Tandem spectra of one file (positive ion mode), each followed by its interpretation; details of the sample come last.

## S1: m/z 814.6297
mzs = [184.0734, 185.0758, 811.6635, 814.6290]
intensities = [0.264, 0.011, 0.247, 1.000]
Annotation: PC 38:2, C46H88NO8P, [M+H]+; phosphatidylcholine by its class-specific fragments. It comes off at 7.7 min.
Peak assignments: 184.0734 C5H15NO4P+; 814.6290 C46H89NO8P+ precursor

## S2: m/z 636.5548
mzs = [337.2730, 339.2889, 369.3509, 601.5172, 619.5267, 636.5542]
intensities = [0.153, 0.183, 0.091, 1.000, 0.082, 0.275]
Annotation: Likely formula C39H70O5 ([M+NH4]+, ion C39H74NO5+). (p = 0.99). It comes off at 7.8 min.
Peak assignments: 337.2730 C21H37O3+; 339.2889 C21H39O3+; 601.5172 C39H69O4+; 619.5267 C39H71O5+; 636.5542 C39H74NO5+ precursor

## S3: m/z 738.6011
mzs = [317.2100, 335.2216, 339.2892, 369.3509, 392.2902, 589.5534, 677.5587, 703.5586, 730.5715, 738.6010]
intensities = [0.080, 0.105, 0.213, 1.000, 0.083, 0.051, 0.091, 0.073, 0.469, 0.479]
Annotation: Likely formula C47H76O5 ([M+NH4]+, ion C47H80NO5+). Class: Steroids and steroid derivatives. (p = 0.95). It comes off at 7.8 min.
Candidates for C47H76O5 [M+NH4]+, with the chance of each: 0.30 CCCCCC(O)C=CC1C(O)CC(=O)C1CC=CCCCC(=O)OC1CCC2(C)C(=CCC3C2CCC2(C)C(C(C)CCCC(C)C)CCC32)C1; 0.70 other
Peak assignments: 317.2100 C20H29O3+; 335.2216 C20H31O4+; 339.2892 C21H39O3+; 369.3509 C27H45+; 589.5534 C39H73O3+; 738.6010 C47H80NO5+ precursor

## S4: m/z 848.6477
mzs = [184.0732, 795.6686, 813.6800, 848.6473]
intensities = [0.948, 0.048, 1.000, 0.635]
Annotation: Lipid: PC O-42:6 (C50H90NO7P, [M+H]+). It comes off at 7.9 min.
Peak assignments: 184.0732 C5H15NO4P+; 848.6473 C50H91NO7P+ precursor

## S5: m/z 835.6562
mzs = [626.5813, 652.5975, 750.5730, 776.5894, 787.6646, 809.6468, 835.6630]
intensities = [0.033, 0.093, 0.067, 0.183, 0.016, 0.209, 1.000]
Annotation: Likely formula C47H93N2O6P ([M+Na]+, ion C47H93N2NaO6P+). (p = 0.96). It comes off at 8.0 min.
Peak assignments: 626.5813 C40H77NNaO2+; 750.5730 C42H82NNaO6P+; 776.5894 C44H84NNaO6P+; 835.6630 C47H93N2NaO6P+ precursor

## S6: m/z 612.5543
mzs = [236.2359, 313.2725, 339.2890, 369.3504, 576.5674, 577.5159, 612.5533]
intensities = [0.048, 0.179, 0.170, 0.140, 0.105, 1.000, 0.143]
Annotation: Likely formula C37H70O5 ([M+NH4]+, ion C37H74NO5+). (p = 0.94). It comes off at 8.1 min.
Peak assignments: 236.2359 C16H30N+; 313.2725 C19H37O3+; 339.2890 C21H39O3+; 577.5159 C37H69O4+; 612.5533 C37H74NO5+ precursor

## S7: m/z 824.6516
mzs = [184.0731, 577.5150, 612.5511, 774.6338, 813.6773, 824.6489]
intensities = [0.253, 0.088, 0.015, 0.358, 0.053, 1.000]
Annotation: Level 3: PC O-40:4 | C48H90NO7P | [M+H]+. It comes off at 8.1 min.
Peak assignments: 184.0731 C5H15NO4P+; 577.5150 C37H69O4+; 774.6338 C44H89NO7P+; 824.6489 C48H91NO7P+ precursor

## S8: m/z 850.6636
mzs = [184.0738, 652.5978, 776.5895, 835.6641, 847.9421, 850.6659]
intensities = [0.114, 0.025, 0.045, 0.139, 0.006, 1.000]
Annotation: Level 3: PC O-42:5 | C50H92NO7P | [M+H]+. It comes off at 8.2 min.
Peak assignments: 184.0738 C5H15NO4P+; 776.5895 C46H83NO6P+; 850.6659 C50H93NO7P+ precursor

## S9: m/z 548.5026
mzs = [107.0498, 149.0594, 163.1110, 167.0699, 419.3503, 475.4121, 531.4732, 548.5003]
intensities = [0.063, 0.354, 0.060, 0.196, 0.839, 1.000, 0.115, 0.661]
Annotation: The ion is C35H66NO3+. (p = 1.00). It comes off at 8.2 min.
Peak assignments: 107.0498 C7H7O+; 149.0594 C9H9O2+; 163.1110 C11H15O+; 167.0699 C9H11O3+; 419.3503 C27H47O3+; 475.4121 C31H55O3+; 531.4732 C35H63O3+; 548.5003 C35H66NO3+ precursor

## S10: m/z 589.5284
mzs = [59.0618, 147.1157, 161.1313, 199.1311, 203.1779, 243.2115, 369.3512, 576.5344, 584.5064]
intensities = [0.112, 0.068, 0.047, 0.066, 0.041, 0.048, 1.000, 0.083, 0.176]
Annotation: The ion is C37H69N2O3+. This ion alone may not settle the call. (p = 0.96). It comes off at 8.3 min.
Peak assignments: 147.1157 C11H15+; 161.1313 C12H17+; 199.1311 C11H19O3+; 203.1779 C15H23+; 243.2115 C18H27+; 369.3512 C27H45+

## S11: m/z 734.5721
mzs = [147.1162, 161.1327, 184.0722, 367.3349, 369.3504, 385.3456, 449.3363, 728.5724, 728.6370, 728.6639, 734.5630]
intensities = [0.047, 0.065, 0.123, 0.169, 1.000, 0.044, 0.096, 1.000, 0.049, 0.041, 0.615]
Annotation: No annotation. It comes off at 8.3 min.

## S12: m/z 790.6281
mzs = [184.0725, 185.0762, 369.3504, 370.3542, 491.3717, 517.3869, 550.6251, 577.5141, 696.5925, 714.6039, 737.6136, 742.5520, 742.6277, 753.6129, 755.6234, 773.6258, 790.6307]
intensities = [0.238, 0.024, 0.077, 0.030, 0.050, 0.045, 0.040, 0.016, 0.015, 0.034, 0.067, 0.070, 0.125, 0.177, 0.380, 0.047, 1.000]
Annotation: PC 36:0, C44H88NO8P, [M+H]+; phosphatidylcholine by its class-specific fragments. It comes off at 8.4 min.
Peak assignments: 184.0725 C5H15NO4P+; 369.3504 C27H45+; 550.6251 C38H80N+; 577.5141 C37H69O4+; 696.5925 C38H83NO7P+; 790.6307 C44H89NO8P+ precursor

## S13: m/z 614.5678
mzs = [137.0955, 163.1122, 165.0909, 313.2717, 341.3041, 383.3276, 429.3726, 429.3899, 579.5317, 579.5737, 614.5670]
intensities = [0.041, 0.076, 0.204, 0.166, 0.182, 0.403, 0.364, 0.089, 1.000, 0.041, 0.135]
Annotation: Tentative composition C37H76NO5+. It comes off at 8.5 min.
Peak assignments: 137.0955 C9H13O+; 163.1122 C11H15O+; 165.0909 C10H13O2+; 313.2717 C19H37O3+; 341.3041 C21H41O3+; 579.5317 C37H71O4+; 614.5670 C37H76NO5+ precursor

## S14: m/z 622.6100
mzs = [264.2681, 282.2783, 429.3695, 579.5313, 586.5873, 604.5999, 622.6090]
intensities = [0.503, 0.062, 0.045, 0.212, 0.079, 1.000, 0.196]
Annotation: Head-group and chain ions give ceramide: Cer 18:1;O2/22:0, C40H79NO3, [M+H]+. It comes off at 8.5 min.
Peak assignments: 264.2681 C18H34N+; 282.2783 C18H36NO+; 586.5873 C40H76NO+; 604.5999 C40H78NO2+; 622.6090 C40H80NO3+ precursor

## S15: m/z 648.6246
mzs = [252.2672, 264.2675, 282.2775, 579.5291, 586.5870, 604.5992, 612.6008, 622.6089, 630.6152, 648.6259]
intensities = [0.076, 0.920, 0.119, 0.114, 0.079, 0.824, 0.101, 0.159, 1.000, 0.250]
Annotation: [M+H]+ of Cer 18:1;O2/24:1, C42H81NO3 (rule-based lipid annotation). It comes off at 8.5 min.
Peak assignments: 252.2672 C17H34N+; 264.2675 C18H34N+; 282.2775 C18H36NO+; 586.5870 C40H76NO+; 604.5992 C40H78NO2+; 622.6089 C40H80NO3+; 630.6152 C42H80NO2+; 648.6259 C42H82NO3+ precursor

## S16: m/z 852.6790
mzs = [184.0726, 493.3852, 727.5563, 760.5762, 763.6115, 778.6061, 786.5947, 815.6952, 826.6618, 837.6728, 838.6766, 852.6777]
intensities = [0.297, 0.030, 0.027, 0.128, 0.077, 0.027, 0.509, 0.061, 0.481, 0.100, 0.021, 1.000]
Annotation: ether phosphatidylcholine; PC O-42:4; C50H94NO7P; [M+H]+. It comes off at 8.5 min.
Peak assignments: 184.0726 C5H15NO4P+; 763.6115 C50H84O3P+; 778.6061 C46H85NO6P+; 826.6618 C48H93NO7P+; 852.6777 C50H95NO7P+ precursor

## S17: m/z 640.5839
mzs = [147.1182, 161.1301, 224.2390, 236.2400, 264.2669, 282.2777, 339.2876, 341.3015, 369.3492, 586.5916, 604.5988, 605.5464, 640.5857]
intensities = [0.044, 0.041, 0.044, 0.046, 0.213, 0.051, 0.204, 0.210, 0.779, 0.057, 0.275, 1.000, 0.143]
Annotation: The ion is C39H78NO5+. (p = 0.97). It comes off at 8.5 min.
Peak assignments: 264.2669 C18H34N+; 282.2777 C18H36NO+; 339.2876 C21H39O3+; 605.5464 C39H73O4+; 640.5857 C39H78NO5+ precursor

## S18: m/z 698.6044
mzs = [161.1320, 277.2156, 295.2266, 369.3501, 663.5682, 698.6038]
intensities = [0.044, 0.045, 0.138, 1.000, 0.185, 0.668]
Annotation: Likely formula C45H76O4 ([M+NH4]+, ion C45H80NO4+). (p = 0.99). It comes off at 8.6 min.
Peak assignments: 161.1320 C12H17+; 277.2156 C18H29O2+; 295.2266 C18H31O3+; 369.3501 C27H45+; 663.5682 C45H75O3+; 698.6038 C45H80NO4+ precursor

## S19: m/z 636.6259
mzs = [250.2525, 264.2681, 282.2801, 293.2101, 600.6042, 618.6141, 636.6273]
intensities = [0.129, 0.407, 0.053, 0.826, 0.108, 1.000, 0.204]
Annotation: Fragments are those of a ceramide. Mass fits Cer 41:1;O2, C41H81NO3, as [M+H]+. It comes off at 8.8 min.
Peak assignments: 250.2525 C17H32N+; 264.2681 C18H34N+; 282.2801 C18H36NO+; 600.6042 C41H78NO+; 618.6141 C41H80NO2+; 636.6273 C41H82NO3+ precursor

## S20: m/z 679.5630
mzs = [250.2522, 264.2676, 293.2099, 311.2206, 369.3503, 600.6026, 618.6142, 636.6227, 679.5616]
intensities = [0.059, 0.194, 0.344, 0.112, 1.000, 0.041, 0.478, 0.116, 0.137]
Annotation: The ion is C45H75O4+. (p = 0.95). It comes off at 8.8 min.
Peak assignments: 293.2099 C18H29O3+; 311.2206 C18H31O4+; 369.3503 C27H45+; 679.5616 C45H75O4+ precursor

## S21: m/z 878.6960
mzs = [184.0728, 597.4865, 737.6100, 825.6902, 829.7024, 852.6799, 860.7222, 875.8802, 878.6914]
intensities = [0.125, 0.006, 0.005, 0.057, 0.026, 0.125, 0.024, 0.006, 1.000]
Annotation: [M+H]+ of PC O-44:5, C52H96NO7P (rule-based lipid annotation). It comes off at 8.8 min.
Peak assignments: 184.0728 C5H15NO4P+; 852.6799 C50H95NO7P+; 878.6914 C52H97NO7P+ precursor

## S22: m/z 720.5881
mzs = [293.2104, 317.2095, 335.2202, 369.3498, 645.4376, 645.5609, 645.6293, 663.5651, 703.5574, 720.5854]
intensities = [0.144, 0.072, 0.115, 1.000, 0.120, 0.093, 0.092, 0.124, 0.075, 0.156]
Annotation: Likely formula C47H74O4 ([M+NH4]+, ion C47H78NO4+). Class: Steroids and steroid derivatives. (p = 0.93). It comes off at 8.8 min.
Candidates for C47H74O4 [M+NH4]+, with the chance of each: 0.52 CCCCCC(O)C=CC1C(=O)C=CC1CC=CCCCC(=O)OC1CCC2(C)C(=CCC3C2CCC2(C)C(C(C)CCCC(C)C)CCC32)C1; 0.48 other
Peak assignments: 293.2104 C18H29O3+; 317.2095 C20H29O3+; 335.2202 C20H31O4+; 369.3498 C27H45+; 645.5609 C45H73O2+; 720.5854 C47H78NO4+ precursor

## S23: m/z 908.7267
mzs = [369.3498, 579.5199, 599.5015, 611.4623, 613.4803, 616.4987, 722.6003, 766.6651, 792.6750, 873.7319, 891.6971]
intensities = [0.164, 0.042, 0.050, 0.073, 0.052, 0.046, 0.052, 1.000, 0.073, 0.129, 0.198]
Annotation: The ion is C55H99NNaO7+. This ion alone may not settle the call. (p = 0.94). It comes off at 8.8 min.
Peak assignments: 891.6971 C55H96NaO7+

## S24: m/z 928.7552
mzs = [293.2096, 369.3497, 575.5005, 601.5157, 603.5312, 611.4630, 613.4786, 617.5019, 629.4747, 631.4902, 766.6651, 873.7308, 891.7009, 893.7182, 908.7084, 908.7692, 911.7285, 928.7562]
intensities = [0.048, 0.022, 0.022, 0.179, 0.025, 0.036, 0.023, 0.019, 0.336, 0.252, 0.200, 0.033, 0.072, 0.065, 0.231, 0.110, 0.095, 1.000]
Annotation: The ion is C55H103NNaO8+. This ion alone may not settle the call. (p = 0.96). It comes off at 8.8 min.
Peak assignments: 611.4630 C37H64NaO5+; 613.4786 C37H66NaO5+; 629.4747 C37H66NaO6+; 766.6651 C48H89NNaO4+; 911.7285 C55H100NaO8+; 928.7562 C55H103NNaO8+ precursor

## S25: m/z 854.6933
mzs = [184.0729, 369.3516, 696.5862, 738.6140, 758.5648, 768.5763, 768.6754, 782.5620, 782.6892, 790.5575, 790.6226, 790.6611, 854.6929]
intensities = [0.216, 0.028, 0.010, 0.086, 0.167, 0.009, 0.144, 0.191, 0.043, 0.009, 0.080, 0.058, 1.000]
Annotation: Level 3: PC O-42:3 | C50H96NO7P | [M+H]+. It comes off at 8.9 min.
Peak assignments: 184.0729 C5H15NO4P+; 369.3516 C27H45+; 696.5862 C38H83NO7P+; 738.6140 C44H85NO5P+; 790.6226 C48H87O6P+•; 790.6611 C49H91O5P+•; 854.6929 C50H97NO7P+ precursor

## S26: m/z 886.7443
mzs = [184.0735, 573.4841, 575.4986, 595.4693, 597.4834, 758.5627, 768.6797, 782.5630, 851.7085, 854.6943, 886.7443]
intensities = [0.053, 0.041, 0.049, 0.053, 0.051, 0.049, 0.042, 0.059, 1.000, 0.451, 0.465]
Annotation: Tentative composition C55H100NO7+. It comes off at 8.9 min.
Peak assignments: 573.4841 C37H65O4+; 575.4986 C37H67O4+; 597.4834 C39H65O4+; 851.7085 C55H95O6+; 854.6943 C54H94O7+•; 886.7443 C55H100NO7+ precursor

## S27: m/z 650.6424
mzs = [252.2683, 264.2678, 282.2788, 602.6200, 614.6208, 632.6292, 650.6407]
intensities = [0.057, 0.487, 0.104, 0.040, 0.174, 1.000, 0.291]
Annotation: Fragments are those of a ceramide. Mass fits Cer 18:1;O2/24:0, C42H83NO3, as [M+H]+. It comes off at 8.9 min.
Peak assignments: 252.2683 C17H34N+; 264.2678 C18H34N+; 282.2788 C18H36NO+; 602.6200 C41H80NO+; 614.6208 C42H80NO+; 632.6292 C42H82NO2+; 650.6407 C42H84NO3+ precursor

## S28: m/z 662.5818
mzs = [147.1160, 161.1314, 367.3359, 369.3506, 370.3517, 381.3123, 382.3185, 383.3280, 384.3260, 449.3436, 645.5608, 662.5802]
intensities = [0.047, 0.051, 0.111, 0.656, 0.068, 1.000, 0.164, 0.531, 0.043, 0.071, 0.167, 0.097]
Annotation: cholesteryl ester; CE 18:4; C45H72O2; [M+NH4]+. Double-bond position and branching are not determined. It comes off at 9.0 min.
Peak assignments: 147.1160 C11H15+; 161.1314 C12H17+; 367.3359 C27H43+; 369.3506 C27H45+; 381.3123 C27H41O+; 383.3280 C27H43O+; 449.3436 C31H45O2+; 645.5608 C45H73O2+; 662.5802 C45H76NO2+ precursor

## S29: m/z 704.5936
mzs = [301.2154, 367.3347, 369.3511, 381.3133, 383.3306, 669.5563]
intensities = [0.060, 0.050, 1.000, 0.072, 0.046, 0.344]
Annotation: [M+NH4]+ of CE 20:5;O, C47H74O3. (p = 0.94). It comes off at 9.0 min.
Peak assignments: 301.2154 C20H29O2+; 367.3347 C27H43+; 369.3511 C27H45+; 381.3133 C27H41O+; 383.3306 C27H43O+; 669.5563 C47H73O2+

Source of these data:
Source: Homo sapiens
Sample: material: plasma
Project: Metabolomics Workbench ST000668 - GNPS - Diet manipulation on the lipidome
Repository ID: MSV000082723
